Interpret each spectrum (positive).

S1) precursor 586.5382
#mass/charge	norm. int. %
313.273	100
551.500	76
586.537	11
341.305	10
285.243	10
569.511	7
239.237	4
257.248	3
Level 3: DG 16:0_16:0 | C35H68O5 | [M+NH4]+. Elutes at 478 s.
Peak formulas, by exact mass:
  586.537 precursor
  569.511 C35H69O5+
  341.305 C21H41O3+
  313.273 C19H37O3+
  285.243 C17H33O3+
  239.237 C16H31O+

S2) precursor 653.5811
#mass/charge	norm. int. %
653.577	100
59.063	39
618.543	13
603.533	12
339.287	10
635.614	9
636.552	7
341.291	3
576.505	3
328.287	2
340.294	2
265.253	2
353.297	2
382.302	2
No annotation. Elutes at 482 s.

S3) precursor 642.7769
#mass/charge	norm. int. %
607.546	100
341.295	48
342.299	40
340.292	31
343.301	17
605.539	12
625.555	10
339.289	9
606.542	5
Unassigned. Elutes at 487 s.

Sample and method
Sample origin: Homo sapiens
This injection: material: cultured liver cells; method: positive mode QTOF; strain: HepG2
Title: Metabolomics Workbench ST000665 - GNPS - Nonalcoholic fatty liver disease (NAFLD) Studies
Tags: Metabolomics Workbench, ST000665, MS analysis
MassIVE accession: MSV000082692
